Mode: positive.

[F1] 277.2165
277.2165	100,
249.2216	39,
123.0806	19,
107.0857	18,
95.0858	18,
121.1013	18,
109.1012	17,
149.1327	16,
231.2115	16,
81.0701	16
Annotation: Ion formula C18H29O2+; adduct and structure open. Estimated probability 1.00. Retention 10.0 min.
Fragment ions: m/z 81.0701 C6H9+ | m/z 95.0858 C7H11+ | m/z 107.0857 C8H11+ | m/z 109.1012 C8H13+ | m/z 149.1327 C11H17+ | m/z 231.2115 C17H27+ loss of CH2O2 | m/z 249.2216 C17H29O+ loss of CO | m/z 277.2165 C18H29O2+ (precursor)

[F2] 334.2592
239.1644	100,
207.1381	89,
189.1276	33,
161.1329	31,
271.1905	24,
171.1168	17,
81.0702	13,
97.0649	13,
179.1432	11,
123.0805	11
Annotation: C17H36NO5+; most likely C17H32O5 as [M+NH4]+. No structure assigned. Estimated probability 0.95. Retention 8.9 min.
Fragment ions: m/z 81.0702 C6H9+ | m/z 97.0649 C6H9O+ | m/z 161.1329 C12H17+ | m/z 171.1168 C13H15+ | m/z 179.1432 C12H19O+ | m/z 239.1644 C14H23O3+ loss of C3H13NO2 | m/z 271.1905 C15H27O4+ loss of C2H9NO

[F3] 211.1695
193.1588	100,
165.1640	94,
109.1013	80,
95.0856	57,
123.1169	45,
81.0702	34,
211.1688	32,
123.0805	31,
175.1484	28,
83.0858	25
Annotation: Ion formula C13H23O2+; adduct and structure open. Estimated probability 1.00. Retention 9.8 min.
Fragment ions: m/z 81.0702 C6H9+ | m/z 83.0858 C6H11+ | m/z 95.0856 C7H11+ | m/z 109.1013 C8H13+ | m/z 123.1169 C9H15+ loss of C4H8O2 | m/z 165.1640 C12H21+ loss of CH2O2 | m/z 175.1484 C13H19+ loss of 2 H2O | m/z 193.1588 C13H21O+ loss of H2O | m/z 211.1688 C13H23O2+ (precursor)

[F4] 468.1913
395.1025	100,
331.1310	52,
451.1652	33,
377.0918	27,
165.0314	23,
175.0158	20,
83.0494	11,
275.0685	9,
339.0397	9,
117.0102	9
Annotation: Level 4: C24H32NO5P | [M+Na]+. Retention 8.4 min.
Fragment ions: m/z 83.0494 C5H7O+ | m/z 339.0397 C16H13NaO5P+ | m/z 395.1025 C20H21NaO5P+ loss of C4H11N | m/z 451.1652 C24H29NaO5P+ loss of NH3

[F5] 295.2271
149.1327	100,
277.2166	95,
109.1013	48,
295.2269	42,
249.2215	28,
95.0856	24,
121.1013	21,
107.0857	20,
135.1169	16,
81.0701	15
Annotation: Ion formula C18H31O3+; adduct and structure open. Estimated probability 1.00. Retention 10.0 min.
Fragment ions: m/z 81.0701 C6H9+ | m/z 95.0856 C7H11+ | m/z 107.0857 C8H11+ | m/z 109.1013 C8H13+ | m/z 135.1169 C10H15+ | m/z 149.1327 C11H17+ | m/z 249.2215 C17H29O+ loss of CH2O2 | m/z 277.2166 C18H29O2+ loss of H2O | m/z 295.2269 C18H31O3+ (precursor)

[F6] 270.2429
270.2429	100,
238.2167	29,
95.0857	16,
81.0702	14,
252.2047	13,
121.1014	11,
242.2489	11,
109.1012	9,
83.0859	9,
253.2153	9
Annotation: Ion formula C16H32NO2+; adduct and structure open. Estimated probability 1.00. Retention 10.0 min.
Fragment ions: m/z 81.0702 C6H9+ | m/z 83.0859 C6H11+ | m/z 95.0857 C7H11+ | m/z 109.1012 C8H13+ | m/z 238.2167 C15H28NO+ loss of CH4O | m/z 242.2489 C15H32NO+ loss of CO | m/z 270.2429 C16H32NO2+ (precursor)

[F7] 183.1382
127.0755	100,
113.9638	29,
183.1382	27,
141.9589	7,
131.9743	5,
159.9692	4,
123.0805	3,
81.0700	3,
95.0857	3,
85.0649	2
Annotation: C11H19O2+; most likely C11H18O2 as [M+H]+. No structure assigned. Estimated probability 0.92. Retention 8.7 min.
Fragment ions: m/z 127.0755 C7H11O2+ loss of C4H8 | m/z 183.1382 C11H19O2+ (precursor)

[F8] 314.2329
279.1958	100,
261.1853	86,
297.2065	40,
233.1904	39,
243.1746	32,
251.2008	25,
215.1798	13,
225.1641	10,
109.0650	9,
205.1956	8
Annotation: Level 3: related to the [M+NH4]+ ion of Isolactarorufin, CC1(C)CC2C(C1)C(C)(O)C13CC1(COC3=O)C2O, with +C2H6 (+30.0470 Da). Likely C17H28O4, observed as [M+NH4]+. The link is tentative. Retention 9.2 min.
Fragment ions: m/z 109.0650 C7H9O+ | m/z 205.1956 C15H25+ | m/z 215.1798 C16H23+ loss of CH9NO4 | m/z 233.1904 C16H25O+ loss of CH7NO3 | m/z 243.1746 C17H23O+ loss of H9NO3 | m/z 251.2008 C16H27O2+ loss of CH5NO2 | m/z 261.1853 C17H25O2+ loss of 2 H2O + NH3 | m/z 279.1958 C17H27O3+ loss of H2O + NH3 | m/z 297.2065 C17H29O4+ loss of NH3

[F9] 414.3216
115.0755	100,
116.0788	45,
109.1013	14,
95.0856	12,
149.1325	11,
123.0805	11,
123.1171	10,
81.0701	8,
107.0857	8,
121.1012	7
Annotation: Ion formula C23H44NO5+; adduct and structure open. Estimated probability 0.90. Retention 10.1 min.
Fragment ions: m/z 81.0701 C6H9+ | m/z 95.0856 C7H11+ | m/z 107.0857 C8H11+ | m/z 109.1013 C8H13+ | m/z 115.0755 C6H11O2+ | m/z 123.1171 C9H15+ | m/z 149.1325 C11H17+

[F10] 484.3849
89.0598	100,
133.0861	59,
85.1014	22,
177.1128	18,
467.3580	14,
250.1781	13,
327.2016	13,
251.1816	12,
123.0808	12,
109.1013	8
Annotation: C24H54NO8+; most likely C24H50O8 as [M+NH4]+. No structure assigned. Estimated probability 0.97. Retention 10.2 min.
Fragment ions: m/z 85.1014 C6H13+ | m/z 89.0598 C4H9O2+ | m/z 109.1013 C8H13+ | m/z 133.0861 C6H13O3+ | m/z 177.1128 C8H17O4+ | m/z 327.2016 C14H31O8+ | m/z 467.3580 C24H51O8+ loss of NH3
Chance of each structure for C24H50O8 [M+NH4]+: CCCCCCCCCCOCCOCCOCCOCCOCCOCCOCCO: 50% | not listed: 50%

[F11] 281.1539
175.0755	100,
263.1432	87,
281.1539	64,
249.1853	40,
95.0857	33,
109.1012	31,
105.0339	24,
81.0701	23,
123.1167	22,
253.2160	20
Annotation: Ion formula C19H21O2+; adduct and structure open. Estimated probability 0.99. Retention 10.2 min.
Fragment ions: m/z 81.0701 C6H9+ | m/z 95.0857 C7H11+ | m/z 105.0339 C7H5O+ | m/z 109.1012 C8H13+ | m/z 123.1167 C9H15+ | m/z 175.0755 C11H11O2+ | m/z 263.1432 C19H19O+ loss of H2O | m/z 281.1539 C19H21O2+ (precursor)

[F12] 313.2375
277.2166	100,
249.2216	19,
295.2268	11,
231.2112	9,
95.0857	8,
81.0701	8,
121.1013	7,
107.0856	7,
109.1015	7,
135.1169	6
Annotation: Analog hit: FA 18:2;O3 | [M+H-H2O]+ | delta +2.0157 | +H2. Ion formula C18H33O4+. Suggests two more hydrogens (a reduced form). The link is tentative. Retention 10.0 min.
Fragment ions: m/z 81.0701 C6H9+ | m/z 95.0857 C7H11+ | m/z 107.0856 C8H11+ | m/z 109.1015 C8H13+ | m/z 135.1169 C10H15+ | m/z 231.2112 C17H27+ loss of CH6O4 | m/z 277.2166 C18H29O2+ loss of 2 H2O | m/z 295.2268 C18H31O3+ loss of H2O

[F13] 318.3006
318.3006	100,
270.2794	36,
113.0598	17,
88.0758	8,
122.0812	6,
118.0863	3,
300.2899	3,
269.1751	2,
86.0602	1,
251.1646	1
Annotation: Ion formula C18H40NO3+; adduct and structure open. Estimated probability 0.99. Retention 9.3 min.
Fragment ions: m/z 88.0758 C4H10NO+ | m/z 113.0598 C6H9O2+ | m/z 118.0863 C5H12NO2+ | m/z 122.0812 C4H12NO3+ | m/z 270.2794 C17H36NO+ loss of CH4O2 | m/z 300.2899 C18H38NO2+ loss of H2O | m/z 318.3006 C18H40NO3+ (precursor)
Chance of each structure for C18H39NO3 [M+H]+: N,N-bis(2-hydroxyethyl)tetradecan-1-amine oxide, CCCCCCCCCCCCCC[N+]([O-])(CCO)CCO: 27% | not listed: 73%

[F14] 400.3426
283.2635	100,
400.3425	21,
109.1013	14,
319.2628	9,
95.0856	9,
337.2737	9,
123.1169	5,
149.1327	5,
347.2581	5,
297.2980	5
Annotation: Tentative composition C23H46NO4+. Estimated probability 0.88. Retention 10.1 min.
Fragment ions: m/z 95.0856 C7H11+ | m/z 109.1013 C8H13+ | m/z 123.1169 C9H15+ | m/z 149.1327 C11H17+ | m/z 283.2635 C18H35O2+ | m/z 319.2628 C21H35O2+ loss of C2H11NO2 | m/z 337.2737 C21H37O3+ loss of C2H9NO | m/z 400.3425 C23H46NO4+ (precursor)

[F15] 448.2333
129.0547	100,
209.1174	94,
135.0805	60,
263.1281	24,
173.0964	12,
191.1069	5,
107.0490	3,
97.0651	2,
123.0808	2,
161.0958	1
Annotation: Ion formula C24H34NO7+; adduct and structure open. Estimated probability 1.00. Retention 8.3 min.
Fragment ions: m/z 129.0547 C6H9O3+ | m/z 135.0805 C9H11O+ | m/z 173.0964 C12H13O+ | m/z 191.1069 C12H15O2+ | m/z 209.1174 C12H17O3+ | m/z 263.1281 C15H19O4+

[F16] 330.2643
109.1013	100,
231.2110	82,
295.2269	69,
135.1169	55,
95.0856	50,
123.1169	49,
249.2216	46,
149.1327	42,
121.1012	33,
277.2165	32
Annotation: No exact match. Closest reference: Nephrosteranic acid, CCCCCCCCCCCC1OC(=O)C(C)C1C(=O)O ([M+NH4]+ 316.2482), shifted by +14.0157 (+CH2). Likely C18H32O4, observed as [M+NH4]+. Treat the relationship as a lead only. Retention 9.5 min.
Fragment ions: m/z 95.0856 C7H11+ | m/z 109.1013 C8H13+ | m/z 123.1169 C9H15+ | m/z 135.1169 C10H15+ | m/z 149.1327 C11H17+ | m/z 231.2110 C17H27+ loss of CH9NO4 | m/z 249.2216 C17H29O+ loss of CH7NO3 | m/z 277.2165 C18H29O2+ loss of 2 H2O + NH3 | m/z 295.2269 C18H31O3+ loss of H2O + NH3

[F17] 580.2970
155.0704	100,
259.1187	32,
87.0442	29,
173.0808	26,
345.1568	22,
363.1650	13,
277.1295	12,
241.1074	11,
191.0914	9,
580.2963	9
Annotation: C26H46NO13+; most likely C26H42O13 as [M+NH4]+. No structure assigned. Estimated probability 0.96. Retention 8.0 min.
Fragment ions: m/z 87.0442 C4H7O2+ | m/z 155.0704 C8H11O3+ | m/z 173.0808 C8H13O4+ | m/z 191.0914 C8H15O5+ | m/z 241.1074 C12H17O5+ | m/z 259.1187 C12H19O6+ | m/z 277.1295 C12H21O7+ | m/z 363.1650 C16H27O9+ | m/z 580.2963 C26H46NO13+ (precursor)
Chance of each structure for C26H42O13 [M+NH4]+: CCOC(=O)CC(C)OC(=O)CC(C)OC(=O)CC(C)OC(=O)CC(C)OC(=O)CC(C)OC(=O)CC(C)O (in silico): 13% | not listed: 87%

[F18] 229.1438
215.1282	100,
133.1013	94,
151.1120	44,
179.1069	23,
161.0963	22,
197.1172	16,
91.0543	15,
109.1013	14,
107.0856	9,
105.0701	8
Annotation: Level 3: related to the [M+H]+ ion of 10-Methoxy-10-oxodecanoic acid, COC(=O)CCCCCCCCC(=O)O, with +C (+12.0000 Da). Ion C12H21O4+, neutral C12H20O4. The link is tentative. Retention 7.8 min.
Fragment ions: m/z 91.0543 C7H7+ | m/z 105.0701 C8H9+ | m/z 107.0856 C8H11+ | m/z 109.1013 C8H13+ | m/z 133.1013 C10H13+ loss of C2H8O4 | m/z 151.1120 C10H15O+ loss of C2H6O3 | m/z 161.0963 C11H13O+ loss of CH8O3 | m/z 179.1069 C11H15O2+ loss of CH6O2 | m/z 197.1172 C11H17O3+ loss of CH4O | m/z 215.1282 C11H19O4+ loss of CH2

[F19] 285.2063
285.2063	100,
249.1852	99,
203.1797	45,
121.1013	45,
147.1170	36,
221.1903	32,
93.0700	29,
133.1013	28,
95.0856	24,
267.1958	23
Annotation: Level 3: related to the [M+H]+ ion of 8-hydroxy-8-(3-octyloxiran-2-yl)octanoic acid, CCCCCCCCC1OC1C(O)CCCCCCC(=O)O, with -C2H6 (-30.0470 Da). Likely C16H28O4, observed as [M+H]+. The scaffold is a hypothesis. Retention 9.6 min.
Fragment ions: m/z 93.0700 C7H9+ | m/z 95.0856 C7H11+ | m/z 147.1170 C11H15+ | m/z 203.1797 C15H23+ loss of CH6O4 | m/z 221.1903 C15H25O+ loss of CH2O2 + H2O | m/z 249.1852 C16H25O2+ loss of 2 H2O | m/z 285.2063 C16H29O4+ (precursor)

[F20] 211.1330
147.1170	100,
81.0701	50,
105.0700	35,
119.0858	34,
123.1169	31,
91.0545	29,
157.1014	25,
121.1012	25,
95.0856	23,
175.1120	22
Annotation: Level 3: related to FA 12:2;O2, with -H2O (-18.0106 Da). Ion formula C12H19O3+. The link is tentative. Retention 8.8 min.
Fragment ions: m/z 81.0701 C6H9+ | m/z 91.0545 C7H7+ | m/z 95.0856 C7H11+ | m/z 105.0700 C8H9+ | m/z 119.0858 C9H11+ loss of C3H8O3 | m/z 123.1169 C9H15+ loss of C3H4O3 | m/z 147.1170 C11H15+ loss of CH2O2 + H2O | m/z 157.1014 C12H13+ loss of 3 H2O | m/z 175.1120 C12H15O+ loss of 2 H2O

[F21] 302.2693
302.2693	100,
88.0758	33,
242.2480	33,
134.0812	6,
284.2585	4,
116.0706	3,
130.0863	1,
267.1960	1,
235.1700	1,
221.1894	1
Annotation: Ion formula C17H36NO3+; adduct and structure open. Class: Carboxylic acids and derivatives. Estimated probability 1.00. Retention 8.8 min.
Fragment ions: m/z 88.0758 C4H10NO+ | m/z 116.0706 C5H10NO2+ | m/z 134.0812 C5H12NO3+ | m/z 242.2480 C15H32NO+ loss of C2H4O2 | m/z 284.2585 C17H34NO2+ loss of H2O | m/z 302.2693 C17H36NO3+ (precursor)

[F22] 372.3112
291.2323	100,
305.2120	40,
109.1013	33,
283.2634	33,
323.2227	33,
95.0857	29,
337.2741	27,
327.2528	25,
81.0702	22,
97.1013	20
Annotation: C21H42NO4+; most likely C21H38O4 as [M+NH4]+. No structure assigned. Estimated probability 0.96. Retention 10.2 min.
Fragment ions: m/z 81.0702 C6H9+ | m/z 95.0857 C7H11+ | m/z 97.1013 C7H13+ | m/z 109.1013 C8H13+ | m/z 283.2634 C18H35O2+ loss of C3H7NO2 | m/z 291.2323 C19H31O2+ loss of C2H11NO2 | m/z 327.2528 C19H35O4+ loss of C2H7N | m/z 337.2741 C21H37O3+ loss of H2O + NH3

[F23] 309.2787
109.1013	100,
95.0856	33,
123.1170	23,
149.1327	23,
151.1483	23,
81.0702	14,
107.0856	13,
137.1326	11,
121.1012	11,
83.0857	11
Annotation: C20H37O2+; most likely C20H36O2 as [M+H]+. No structure assigned. Estimated probability 0.96. Retention 10.3 min.
Fragment ions: m/z 81.0702 C6H9+ | m/z 83.0857 C6H11+ | m/z 95.0856 C7H11+ | m/z 107.0856 C8H11+ | m/z 109.1013 C8H13+ | m/z 123.1170 C9H15+ | m/z 137.1326 C10H17+ | m/z 149.1327 C11H17+ | m/z 151.1483 C11H19+

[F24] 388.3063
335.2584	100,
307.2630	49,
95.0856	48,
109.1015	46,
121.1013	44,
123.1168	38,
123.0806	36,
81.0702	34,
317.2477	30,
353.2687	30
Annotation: Tentative composition C21H42NO5+. Estimated probability 0.79. Retention 10.0 min.
Fragment ions: m/z 81.0702 C6H9+ | m/z 95.0856 C7H11+ | m/z 109.1015 C8H13+ | m/z 123.1168 C9H15+ | m/z 307.2630 C20H35O2+ loss of CH7NO3 | m/z 317.2477 C21H33O2+ loss of H9NO3 | m/z 335.2584 C21H35O3+ loss of 2 H2O + NH3 | m/z 353.2687 C21H37O4+ loss of H2O + NH3

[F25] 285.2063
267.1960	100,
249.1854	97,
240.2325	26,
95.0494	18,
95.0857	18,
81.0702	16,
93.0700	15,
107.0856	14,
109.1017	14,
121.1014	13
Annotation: Ion formula C16H29O4+; adduct and structure open. Estimated probability 1.00. Retention 9.0 min.
Fragment ions: m/z 81.0702 C6H9+ | m/z 93.0700 C7H9+ | m/z 95.0494 C6H7O+ | m/z 95.0857 C7H11+ | m/z 107.0856 C8H11+ | m/z 109.1017 C8H13+ | m/z 249.1854 C16H25O2+ loss of 2 H2O | m/z 267.1960 C16H27O3+ loss of H2O

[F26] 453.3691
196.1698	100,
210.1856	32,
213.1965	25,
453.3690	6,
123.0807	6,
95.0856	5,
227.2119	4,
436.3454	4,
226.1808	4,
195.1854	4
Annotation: Ion formula C26H49N2O4+; adduct and structure open. Estimated probability 0.97. Retention 10.1 min.
Fragment ions: m/z 95.0856 C7H11+ | m/z 195.1854 C12H23N2+ | m/z 196.1698 C12H22NO+ | m/z 210.1856 C13H24NO+ | m/z 213.1965 C12H25N2O+ | m/z 226.1808 C13H24NO2+ | m/z 227.2119 C13H27N2O+ | m/z 453.3690 C26H49N2O4+ (precursor)

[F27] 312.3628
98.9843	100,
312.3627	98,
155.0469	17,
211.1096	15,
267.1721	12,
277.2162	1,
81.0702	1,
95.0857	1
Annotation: Not annotated. Retention 10.1 min.

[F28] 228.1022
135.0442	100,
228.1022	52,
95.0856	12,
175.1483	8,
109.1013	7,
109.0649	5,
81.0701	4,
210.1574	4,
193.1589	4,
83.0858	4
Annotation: Ion formula C14H14NO2+; adduct and structure open. Estimated probability 1.00. Retention 8.2 min.
Fragment ions: m/z 81.0701 C6H9+ | m/z 109.0649 C7H9O+ | m/z 135.0442 C8H7O2+ loss of C6H7N | m/z 228.1022 C14H14NO2+ (precursor)

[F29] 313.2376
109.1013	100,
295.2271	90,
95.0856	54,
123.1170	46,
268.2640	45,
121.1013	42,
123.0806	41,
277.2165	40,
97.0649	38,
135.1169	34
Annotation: Ion formula C18H33O4+; adduct and structure open. Estimated probability 1.00. Retention 9.5 min.
Fragment ions: m/z 95.0856 C7H11+ | m/z 97.0649 C6H9O+ | m/z 109.1013 C8H13+ | m/z 123.1170 C9H15+ | m/z 135.1169 C10H15+ | m/z 277.2165 C18H29O2+ loss of 2 H2O | m/z 295.2271 C18H31O3+ loss of H2O

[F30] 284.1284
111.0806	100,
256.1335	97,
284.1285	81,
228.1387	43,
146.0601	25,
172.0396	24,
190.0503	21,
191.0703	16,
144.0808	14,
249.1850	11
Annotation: Ion formula C17H18NO3+; adduct and structure open. Estimated probability 1.00. Retention 9.9 min.
Fragment ions: m/z 111.0806 C7H11O+ | m/z 144.0808 C10H10N+ | m/z 146.0601 C9H8NO+ | m/z 172.0396 C10H6NO2+ | m/z 190.0503 C10H8NO3+ loss of C7H10 | m/z 191.0703 C11H11O3+ loss of C6H7N | m/z 228.1387 C15H18NO+ loss of C2O2 | m/z 256.1335 C16H18NO2+ loss of CO | m/z 284.1285 C17H18NO3+ (precursor)

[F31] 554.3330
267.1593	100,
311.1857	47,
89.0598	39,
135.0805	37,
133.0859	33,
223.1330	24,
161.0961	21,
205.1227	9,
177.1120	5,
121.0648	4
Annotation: C29H48NO9+; most likely C29H44O9 as [M+NH4]+. No structure assigned. Estimated probability 0.98. Retention 8.3 min.
Fragment ions: m/z 89.0598 C4H9O2+ | m/z 133.0859 C6H13O3+ | m/z 135.0805 C9H11O+ | m/z 161.0961 C11H13O+ | m/z 177.1120 C8H17O4+ | m/z 205.1227 C13H17O2+ | m/z 223.1330 C13H19O3+ | m/z 267.1593 C15H23O4+ | m/z 311.1857 C17H27O5+
Chance of each structure for C29H44O9 [M+NH4]+: CC(C)(c1ccc(OCCOCCOCCO)cc1)c1ccc(OCCOCCOCCOCCO)cc1 (in silico): 16% | CC(C)(c1ccc(OCCOCCOCCO)cc1)c1ccc(OCCOCCOCCO)c(CCO)c1: 6% | not listed: 78%

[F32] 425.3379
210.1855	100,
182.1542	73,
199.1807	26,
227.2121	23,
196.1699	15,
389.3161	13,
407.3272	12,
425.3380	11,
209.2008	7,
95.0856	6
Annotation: C24H45N2O4+; most likely C24H44N2O4 as [M+H]+. No structure assigned. Estimated probability 0.71. Retention 9.2 min.
Fragment ions: m/z 95.0856 C7H11+ | m/z 182.1542 C11H20NO+ | m/z 196.1699 C12H22NO+ | m/z 199.1807 C11H23N2O+ | m/z 209.2008 C13H25N2+ | m/z 210.1855 C13H24NO+ | m/z 227.2121 C13H27N2O+ | m/z 389.3161 C24H41N2O2+ loss of 2 H2O | m/z 407.3272 C24H43N2O3+ loss of H2O | m/z 425.3380 C24H45N2O4+ (precursor)

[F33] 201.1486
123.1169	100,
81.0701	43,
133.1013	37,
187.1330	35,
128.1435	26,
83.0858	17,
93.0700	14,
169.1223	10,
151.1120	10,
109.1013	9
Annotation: Ion formula C11H21O3+; adduct and structure open. Estimated probability 1.00. Retention 8.4 min.
Fragment ions: m/z 81.0701 C6H9+ | m/z 83.0858 C6H11+ | m/z 93.0700 C7H9+ | m/z 109.1013 C8H13+ loss of C3H8O3 | m/z 123.1169 C9H15+ loss of C2H6O3 | m/z 133.1013 C10H13+ loss of CH8O3 | m/z 151.1120 C10H15O+ loss of CH6O2 | m/z 169.1223 C10H17O2+ loss of CH4O | m/z 187.1330 C10H19O3+ loss of CH2

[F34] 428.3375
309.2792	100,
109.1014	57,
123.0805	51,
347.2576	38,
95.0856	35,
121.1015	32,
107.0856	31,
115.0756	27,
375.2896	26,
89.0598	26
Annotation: Ion formula C24H46NO5+; adduct and structure open. Estimated probability 0.99. Retention 10.1 min.
Fragment ions: m/z 95.0856 C7H11+ | m/z 107.0856 C8H11+ | m/z 109.1014 C8H13+ | m/z 115.0756 C6H11O2+ | m/z 309.2792 C20H37O2+ | m/z 347.2576 C22H35O3+ loss of C2H11NO2 | m/z 375.2896 C24H39O3+ loss of 2 H2O + NH3

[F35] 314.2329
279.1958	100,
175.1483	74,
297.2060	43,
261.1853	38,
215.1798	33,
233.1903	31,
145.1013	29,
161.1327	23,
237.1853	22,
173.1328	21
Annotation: C17H32NO4+; most likely C17H28O4 as [M+NH4]+. No structure assigned. Estimated probability 0.95. Retention 8.6 min.
Fragment ions: m/z 145.1013 C11H13+ | m/z 161.1327 C12H17+ | m/z 215.1798 C16H23+ loss of CH9NO4 | m/z 233.1903 C16H25O+ loss of CH7NO3 | m/z 237.1853 C15H25O2+ loss of C2H7NO2 | m/z 261.1853 C17H25O2+ loss of 2 H2O + NH3 | m/z 279.1958 C17H27O3+ loss of H2O + NH3 | m/z 297.2060 C17H29O4+ loss of NH3

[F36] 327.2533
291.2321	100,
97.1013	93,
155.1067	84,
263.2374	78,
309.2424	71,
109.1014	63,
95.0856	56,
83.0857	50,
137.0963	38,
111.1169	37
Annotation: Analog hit: FA 18:2 | [M+H]+ | delta +46.0055 | +CH2O2. Formula C19H34O4, [M+H]+. The link is tentative. Retention 10.1 min.
Fragment ions: m/z 83.0857 C6H11+ | m/z 95.0856 C7H11+ | m/z 97.1013 C7H13+ | m/z 109.1014 C8H13+ | m/z 111.1169 C8H15+ | m/z 137.0963 C9H13O+ | m/z 155.1067 C9H15O2+ | m/z 263.2374 C18H31O+ loss of CH2O2 + H2O | m/z 291.2321 C19H31O2+ loss of 2 H2O | m/z 309.2424 C19H33O3+ loss of H2O

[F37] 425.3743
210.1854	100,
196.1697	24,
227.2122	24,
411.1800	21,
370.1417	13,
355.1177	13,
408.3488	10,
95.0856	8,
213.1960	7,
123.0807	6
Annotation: Tentative composition C25H49N2O3+. Estimated probability 0.83. Retention 9.6 min.
Fragment ions: m/z 95.0856 C7H11+ | m/z 196.1697 C12H22NO+ | m/z 210.1854 C13H24NO+ | m/z 213.1960 C12H25N2O+ | m/z 227.2122 C13H27N2O+ | m/z 408.3488 C25H46NO3+ loss of NH3

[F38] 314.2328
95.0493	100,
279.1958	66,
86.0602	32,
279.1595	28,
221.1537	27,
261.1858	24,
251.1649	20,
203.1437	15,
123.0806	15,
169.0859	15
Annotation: Ion formula C17H32NO4+; adduct and structure open. Estimated probability 0.99. Retention 8.0 min.
Fragment ions: m/z 95.0493 C6H7O+ | m/z 169.0859 C9H13O3+ | m/z 203.1437 C14H19O+ | m/z 221.1537 C14H21O2+ loss of C3H11NO2 | m/z 251.1649 C15H23O3+ loss of C2H9NO | m/z 261.1858 C17H25O2+ loss of 2 H2O + NH3 | m/z 279.1958 C17H27O3+ loss of H2O + NH3

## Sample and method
Source given for the study: Ocean Environmental Samples
Instrument: Q Exactive
This injection: method: Q Exactive LC-MS
Title: 220420 PlumesBlooms EnvMetabOrbi
MassIVE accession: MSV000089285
